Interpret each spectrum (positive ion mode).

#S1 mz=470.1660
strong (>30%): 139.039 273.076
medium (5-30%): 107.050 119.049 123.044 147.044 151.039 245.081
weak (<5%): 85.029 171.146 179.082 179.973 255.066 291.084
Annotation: Likely formula C21H24O11 ([M+NH4]+, ion C21H28NO11+). It comes off at 0.6 min.
Peak formulas, by exact mass: 107.050: C7H7O+; 119.049: C8H7O+; 123.044: C7H7O2+; 139.039: C7H7O3+; 147.044: C9H7O2+; 151.039: C8H7O3+; 245.081: C14H13O4+; 273.076: C15H13O5+

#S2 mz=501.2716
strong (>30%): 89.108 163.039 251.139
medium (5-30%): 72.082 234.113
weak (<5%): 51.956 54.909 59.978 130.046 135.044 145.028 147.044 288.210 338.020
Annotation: The ion is C26H37N4O6+. Likely class: Cinnamic acids and derivatives. It comes off at 0.6 min.
Peak formulas, by exact mass: 72.082: C4H10N+; 89.108: C4H13N2+; 163.039: C9H7O3+; 234.113: C13H16NO3+; 251.139: C13H19N2O3+

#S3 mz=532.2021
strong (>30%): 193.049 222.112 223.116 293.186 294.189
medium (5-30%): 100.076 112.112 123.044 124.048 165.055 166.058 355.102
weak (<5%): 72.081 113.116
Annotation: The ion is C23H34NO13+. It comes off at 0.9 min.
Peak formulas, by exact mass: 123.044: C7H7O2+; 165.055: C9H9O3+; 193.049: C10H9O4+; 222.112: C12H16NO3+; 355.102: C16H19O9+

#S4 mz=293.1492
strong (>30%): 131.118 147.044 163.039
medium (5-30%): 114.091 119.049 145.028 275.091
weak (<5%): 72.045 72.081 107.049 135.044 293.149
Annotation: Likely formula C15H20N2O4 ([M+H]+, ion C15H21N2O4+). It comes off at 1.1 min.
Peak formulas, by exact mass: 72.081: C4H10N+; 114.091: C6H12NO+; 119.049: C8H7O+; 131.118: C6H15N2O+; 135.044: C8H7O2+; 145.028: C9H5O2+; 147.044: C9H7O2+; 163.039: C9H7O3+; 293.149: precursor
Structure candidates for C15H20N2O4 [M+H]+, most likely first: N-(4-acetamidobutyl)-3-(3,4-dihydroxyphenyl)prop-2-enamide, CC(=O)NCCCCNC(=O)C=Cc1ccc(O)c(O)c1 (in silico) (18%); other (82%)

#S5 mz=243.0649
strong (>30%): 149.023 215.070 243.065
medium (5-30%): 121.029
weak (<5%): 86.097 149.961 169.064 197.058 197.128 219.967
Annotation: The ion is C14H11O4+. It comes off at 1.1 min.
Peak formulas, by exact mass: 121.029: C7H5O2+; 149.023: C8H5O3+ (loss of C6H6O); 169.064: C12H9O+ (loss of C2H2O3); 215.070: C13H11O3+ (loss of CO); 243.065: precursor

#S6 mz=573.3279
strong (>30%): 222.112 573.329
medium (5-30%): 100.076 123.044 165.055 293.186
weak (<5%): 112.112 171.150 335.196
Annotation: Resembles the [M+H]+ spectrum of Kukoamine B (NCCCN(CCCCNCCCNC(=O)CCc1ccc(O)c(O)c1)C(=O)CCc1ccc(O)c(O)c1, m/z 531.3177); the precursor differs by +C2H2O. 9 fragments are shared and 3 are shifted. Ion C30H45N4O7+, neutral C30H44N4O7. The link is tentative. It comes off at 1.1 min.
Peak formulas, by exact mass: 100.076: C5H10NO+; 112.112: C7H14N+; 123.044: C7H7O2+; 165.055: C9H9O3+; 171.150: C9H19N2O+; 222.112: C12H16NO3+; 293.186: C16H25N2O3+; 335.196: C18H27N2O4+; 573.329: precursor

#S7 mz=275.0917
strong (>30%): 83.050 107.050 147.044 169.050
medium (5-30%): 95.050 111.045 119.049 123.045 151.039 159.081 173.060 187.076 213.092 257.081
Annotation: The ion is C15H15O5+. It comes off at 1.2 min.
Peak formulas, by exact mass: 83.050: C5H7O+; 95.050: C6H7O+; 107.050: C7H7O+; 111.045: C6H7O2+; 119.049: C8H7O+; 123.045: C7H7O2+; 147.044: C9H7O2+; 151.039: C8H7O3+; 159.081: C11H11O+; 169.050: C8H9O4+; 173.060: C11H9O2+; 187.076: C12H11O2+ (loss of C3H4O3); 213.092: C14H13O2+ (loss of CH2O3); 257.081: C15H13O4+ (loss of H2O)

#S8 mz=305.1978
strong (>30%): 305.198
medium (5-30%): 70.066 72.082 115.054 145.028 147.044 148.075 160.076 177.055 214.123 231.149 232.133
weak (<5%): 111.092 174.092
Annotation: Ion formula probably C16H25N4O2+. It comes off at 1.2 min.
Peak formulas, by exact mass: 70.066: C4H8N+; 72.082: C4H10N+; 111.092: C6H11N2+; 115.054: C9H7+; 145.028: C9H5O2+; 147.044: C9H7O2+; 148.075: C9H10NO+; 160.076: C10H10NO+; 174.092: C11H12NO+; 214.123: C14H16NO+ (loss of C2H9N3O); 231.149: C14H19N2O+ (loss of C2H6N2O); 232.133: C14H18NO2+ (loss of C2H7N3); 305.198: precursor

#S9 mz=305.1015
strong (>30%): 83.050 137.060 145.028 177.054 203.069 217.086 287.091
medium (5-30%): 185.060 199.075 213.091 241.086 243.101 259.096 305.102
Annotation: The ion is C16H17O6+. It comes off at 1.3 min.
Peak formulas, by exact mass: 83.050: C5H7O+; 137.060: C8H9O2+; 145.028: C9H5O2+; 177.054: C10H9O3+; 185.060: C12H9O2+; 199.075: C13H11O2+; 203.069: C12H11O3+; 213.091: C14H13O2+ (loss of C2H4O4); 217.086: C13H13O3+ (loss of C3H4O3); 241.086: C15H13O3+ (loss of CH2O2 + H2O); 243.101: C15H15O3+ (loss of CH2O3); 259.096: C15H15O4+ (loss of CH2O2); 287.091: C16H15O5+ (loss of H2O); 305.102: precursor

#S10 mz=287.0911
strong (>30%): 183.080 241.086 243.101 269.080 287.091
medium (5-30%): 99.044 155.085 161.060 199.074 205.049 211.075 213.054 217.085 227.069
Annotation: Ion formula probably C16H15O5+. It comes off at 1.3 min.
Peak formulas, by exact mass: 99.044: C5H7O2+; 155.085: C12H11+; 161.060: C10H9O2+; 183.080: C13H11O+; 205.049: C11H9O4+ (loss of C5H6O); 211.075: C14H11O2+ (loss of C2H4O3); 213.054: C13H9O3+ (loss of C3H6O2); 217.085: C13H13O3+ (loss of C3H2O2); 241.086: C15H13O3+ (loss of CH2O2); 243.101: C15H15O3+ (loss of CO2); 269.080: C16H13O4+ (loss of H2O); 287.091: precursor

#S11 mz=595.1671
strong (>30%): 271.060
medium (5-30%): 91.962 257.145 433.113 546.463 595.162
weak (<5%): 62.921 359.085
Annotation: The ion is C27H31O15+. Likely class: Flavonoids. It comes off at 1.4 min.
Peak formulas, by exact mass: 271.060: C15H11O5+; 359.085: C11H19O13+; 433.113: C21H21O10+; 595.162: precursor

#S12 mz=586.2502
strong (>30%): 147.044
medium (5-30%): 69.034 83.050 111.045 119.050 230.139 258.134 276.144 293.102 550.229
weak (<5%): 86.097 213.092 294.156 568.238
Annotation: Likely formula C27H39NO13 ([M+H]+, ion C27H40NO13+). Likely class: Cinnamic acids and derivatives. It comes off at 1.4 min.
Peak formulas, by exact mass: 69.034: C4H5O+; 83.050: C5H7O+; 86.097: C5H12N+; 111.045: C6H7O2+; 119.050: C8H7O+; 147.044: C9H7O2+; 230.139: C11H20NO4+; 258.134: C12H20NO5+; 276.144: C12H22NO6+; 293.102: C15H17O6+; 550.229: C27H36NO11+ (loss of 2 H2O)

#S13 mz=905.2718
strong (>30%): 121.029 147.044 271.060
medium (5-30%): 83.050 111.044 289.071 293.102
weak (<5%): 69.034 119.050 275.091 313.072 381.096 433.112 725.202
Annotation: Likely formula C42H48O22 ([M+H]+, ion C42H49O22+). It comes off at 1.5 min.
Peak formulas, by exact mass: 69.034: C4H5O+; 83.050: C5H7O+; 111.044: C6H7O2+; 119.050: C8H7O+; 121.029: C7H5O2+; 147.044: C9H7O2+; 271.060: C15H11O5+; 289.071: C15H13O6+; 293.102: C15H17O6+; 313.072: C17H13O6+; 433.112: C21H21O10+

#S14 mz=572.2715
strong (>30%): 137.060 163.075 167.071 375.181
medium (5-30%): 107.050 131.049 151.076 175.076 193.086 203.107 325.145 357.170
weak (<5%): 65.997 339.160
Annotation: Likely formula C27H38O12 ([M+NH4]+, ion C27H42NO12+). Likely class: Lignan glycosides. It comes off at 1.5 min.
Peak formulas, by exact mass: 107.050: C7H7O+; 131.049: C9H7O+; 137.060: C8H9O2+; 151.076: C9H11O2+; 163.075: C10H11O2+; 167.071: C9H11O3+; 175.076: C11H11O2+; 193.086: C11H13O3+; 203.107: C13H15O2+; 375.181: C21H27O6+
Structure candidates for C27H38O12 [M+NH4]+, most likely first: COc1cc(CC(COC2OC(CO)C(O)C(O)C2O)C(CO)Cc2cc(OC)c(O)c(OC)c2)ccc1O (in silico) (11%); COc1cc(CC(CO)C(COC2OC(CO)C(O)C(O)C2O)Cc2cc(OC)c(O)c(OC)c2)ccc1O (in silico) (6%); other (83%)

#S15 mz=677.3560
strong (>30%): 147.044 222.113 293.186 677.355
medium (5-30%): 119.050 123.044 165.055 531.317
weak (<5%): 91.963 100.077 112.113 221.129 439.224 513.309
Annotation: Likely formula C37H48N4O8 ([M+H]+, ion C37H49N4O8+). Likely class: Phenols. It comes off at 1.5 min.
Peak formulas, by exact mass: 112.113: C7H14N+; 119.050: C8H7O+; 123.044: C7H7O2+; 147.044: C9H7O2+; 165.055: C9H9O3+; 221.129: C12H17N2O2+; 222.113: C12H16NO3+; 293.186: C16H25N2O3+; 531.317: C28H43N4O6+; 677.355: precursor

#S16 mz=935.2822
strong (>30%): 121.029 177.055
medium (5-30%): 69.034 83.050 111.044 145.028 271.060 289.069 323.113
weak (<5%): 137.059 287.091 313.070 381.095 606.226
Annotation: The ion is C43H51O23+. It comes off at 1.5 min.
Peak formulas, by exact mass: 69.034: C4H5O+; 83.050: C5H7O+; 111.044: C6H7O2+; 121.029: C7H5O2+; 145.028: C9H5O2+; 177.055: C10H9O3+; 271.060: C15H11O5+; 289.069: C15H13O6+; 313.070: C17H13O6+; 323.113: C16H19O7+

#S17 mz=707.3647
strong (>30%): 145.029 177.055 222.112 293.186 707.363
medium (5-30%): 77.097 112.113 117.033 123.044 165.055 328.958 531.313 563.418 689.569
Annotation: Likely formula C38H50N4O9 ([M+H]+, ion C38H51N4O9+). It comes off at 1.6 min.
Peak formulas, by exact mass: 112.113: C7H14N+; 117.033: C8H5O+; 123.044: C7H7O2+; 145.029: C9H5O2+; 165.055: C9H9O3+; 177.055: C10H9O3+; 222.112: C12H16NO3+; 293.186: C16H25N2O3+; 707.363: precursor
Structure candidates for C38H50N4O9 [M+H]+, most likely first: COc1cc(C=CC(=O)N(CCCCNCCCNC(=O)CCc2ccc(O)c(O)c2)CCCNC(=O)CCc2ccc(O)c(O)c2)ccc1O (in silico) (8%); COc1cc(C=CC(=O)NCCCN(CCCCNCCCNC(=O)CCc2ccc(O)c(O)c2)C(=O)CCc2ccc(O)c(O)c2)ccc1O (in silico) (5%); other (87%)

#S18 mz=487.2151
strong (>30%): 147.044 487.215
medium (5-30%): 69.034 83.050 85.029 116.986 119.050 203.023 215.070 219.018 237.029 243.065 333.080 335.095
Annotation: Likely formula C21H36O11 ([M+Na]+, ion C21H36NaO11+). It comes off at 1.8 min.
Peak formulas, by exact mass: 69.034: C4H5O+; 83.050: C5H7O+; 85.029: C4H5O2+; 119.050: C8H7O+; 147.044: C9H7O2+; 215.070: C13H11O3+; 243.065: C14H11O4+; 333.080: C11H18NaO10+; 335.095: C11H20NaO10+; 487.215: precursor

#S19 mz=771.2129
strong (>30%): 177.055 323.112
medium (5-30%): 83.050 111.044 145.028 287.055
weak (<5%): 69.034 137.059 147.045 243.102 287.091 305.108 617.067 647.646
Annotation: The ion is C37H39O18+. Likely class: Flavonoids. It comes off at 1.9 min.
Peak formulas, by exact mass: 69.034: C4H5O+; 83.050: C5H7O+; 111.044: C6H7O2+; 145.028: C9H5O2+; 177.055: C10H9O3+; 287.055: C15H11O6+; 323.112: C16H19O7+

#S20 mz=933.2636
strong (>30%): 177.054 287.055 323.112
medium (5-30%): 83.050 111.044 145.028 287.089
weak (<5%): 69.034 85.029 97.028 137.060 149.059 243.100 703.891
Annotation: The ion is C43H49O23+. Likely class: Flavonoids. It comes off at 1.9 min.
Peak formulas, by exact mass: 69.034: C4H5O+; 83.050: C5H7O+; 111.044: C6H7O2+; 145.028: C9H5O2+; 177.054: C10H9O3+; 243.100: C15H15O3+; 287.055: C15H11O6+; 323.112: C16H19O7+

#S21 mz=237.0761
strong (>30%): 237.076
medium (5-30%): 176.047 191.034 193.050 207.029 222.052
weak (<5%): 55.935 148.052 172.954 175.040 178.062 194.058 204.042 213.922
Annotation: Tentative: 6,7,8-trimethoxychromen-2-one (C12H12O5, [M+H]+), COc1cc2ccc(=O)oc2c(OC)c1OC, or a close isomer. Belongs to Phenylpropanoids and polyketides > Coumarins and derivatives. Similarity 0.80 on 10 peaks. It comes off at 2.1 min.
Peak formulas, by exact mass: 148.052: C9H8O2+•; 175.040: C10H7O3+ (loss of C2H6O2); 176.047: C10H8O3+•; 178.062: C10H10O3+•; 191.034: C10H7O4+ (loss of C2H6O); 193.050: C10H9O4+ (loss of C2H4O); 194.058: C10H10O4+•; 204.042: C11H8O4+•; 207.029: C10H7O5+ (loss of C2H6); 222.052: C11H10O5+•; 237.076: precursor

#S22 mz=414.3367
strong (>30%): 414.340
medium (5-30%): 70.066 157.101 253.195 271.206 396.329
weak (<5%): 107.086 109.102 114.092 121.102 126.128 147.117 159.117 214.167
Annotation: C27H43NO2, seen as [M+H]+. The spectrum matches Solasodine, CC1CCC2(NC1)OC1CC3C4CC=C5CC(O)CCC5(C)C4CCC3(C)C1C2C (MSI level 2). It comes off at 2.1 min.
Peak formulas, by exact mass: 70.066: C4H8N+; 107.086: C8H11+; 109.102: C8H13+; 114.092: C6H12NO+; 121.102: C9H13+; 126.128: C8H16N+; 147.117: C11H15+; 157.101: C12H13+; 159.117: C12H15+; 253.195: C19H25+; 271.206: C19H27O+; 396.329: C27H42NO+ (loss of H2O); 414.340: precursor

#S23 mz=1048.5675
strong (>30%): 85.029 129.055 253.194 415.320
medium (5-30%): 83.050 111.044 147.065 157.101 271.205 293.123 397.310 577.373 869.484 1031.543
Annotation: The ion is C51H86NO21+. Likely class: Steroids and steroid derivatives. It comes off at 2.7 min.
Peak formulas, by exact mass: 83.050: C5H7O+; 85.029: C4H5O2+; 111.044: C6H7O2+; 129.055: C6H9O3+; 147.065: C6H11O4+; 157.101: C12H13+; 253.194: C19H25+; 271.205: C19H27O+; 293.123: C12H21O8+; 397.310: C27H41O2+; 415.320: C27H43O3+; 577.373: C33H53O8+; 1031.543: C51H83O21+ (loss of NH3)

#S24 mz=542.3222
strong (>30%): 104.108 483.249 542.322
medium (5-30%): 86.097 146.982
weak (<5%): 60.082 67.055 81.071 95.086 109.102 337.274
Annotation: Likely formula C26H50NO7P ([M+Na]+, ion C26H50NNaO7P+). Likely class: Glycerophospholipids. It comes off at 4.5 min.
Peak formulas, by exact mass: 86.097: C5H12N+; 104.108: C5H14NO+; 146.982: C2H5NaO4P+; 483.249: C23H41NaO7P+ (loss of C3H9N); 542.322: precursor

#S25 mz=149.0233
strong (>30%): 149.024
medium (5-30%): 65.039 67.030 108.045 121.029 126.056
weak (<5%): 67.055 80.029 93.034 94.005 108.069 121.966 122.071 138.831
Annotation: The ion is C8H5O3+. It comes off at 4.9 min.
Peak formulas, by exact mass: 65.039: C5H5+ (loss of C3O3); 93.034: C6H5O+ (loss of C2O2); 121.029: C7H5O2+ (loss of CO); 149.024: precursor

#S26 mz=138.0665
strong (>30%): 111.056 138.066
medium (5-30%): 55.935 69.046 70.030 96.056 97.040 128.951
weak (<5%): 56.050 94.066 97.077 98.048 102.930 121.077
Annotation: The ion is C6H8N3O+. It comes off at 5.3 min.
Peak formulas, by exact mass: 69.046: C3H5N2+ (loss of C3H3NO); 70.030: C3H4NO+ (loss of C3H4N2); 96.056: C4H6N3+ (loss of C2H2O); 97.040: C4H5N2O+ (loss of C2H3N); 111.056: C5H7N2O+ (loss of HCN); 138.066: precursor

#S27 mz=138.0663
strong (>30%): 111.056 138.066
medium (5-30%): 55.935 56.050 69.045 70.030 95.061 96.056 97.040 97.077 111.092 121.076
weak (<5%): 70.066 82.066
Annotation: The ion is C6H8N3O+. It comes off at 6.8 min.
Peak formulas, by exact mass: 56.050: C3H6N+ (loss of C3H2N2O); 69.045: C3H5N2+ (loss of C3H3NO); 70.030: C3H4NO+ (loss of C3H4N2); 70.066: C4H8N+ (loss of C2N2O); 82.066: C5H8N+ (loss of CN2O); 95.061: C5H7N2+ (loss of HNCO); 96.056: C4H6N3+ (loss of C2H2O); 97.040: C4H5N2O+ (loss of C2H3N); 111.056: C5H7N2O+ (loss of HCN); 138.066: precursor

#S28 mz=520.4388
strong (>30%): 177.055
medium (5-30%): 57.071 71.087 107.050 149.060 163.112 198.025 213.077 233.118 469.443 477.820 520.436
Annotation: Likely formula C32H54O4 ([M+NH4]+, ion C32H58NO4+). It comes off at 7.8 min.
Peak formulas, by exact mass: 57.071: C4H9+; 71.087: C5H11+; 107.050: C7H7O+; 149.060: C9H9O2+; 163.112: C11H15O+; 177.055: C10H9O3+; 233.118: C14H17O3+; 520.436: precursor

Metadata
Organism or sample type: Solanum tuberosum
Acquired on: Orbitrap
Study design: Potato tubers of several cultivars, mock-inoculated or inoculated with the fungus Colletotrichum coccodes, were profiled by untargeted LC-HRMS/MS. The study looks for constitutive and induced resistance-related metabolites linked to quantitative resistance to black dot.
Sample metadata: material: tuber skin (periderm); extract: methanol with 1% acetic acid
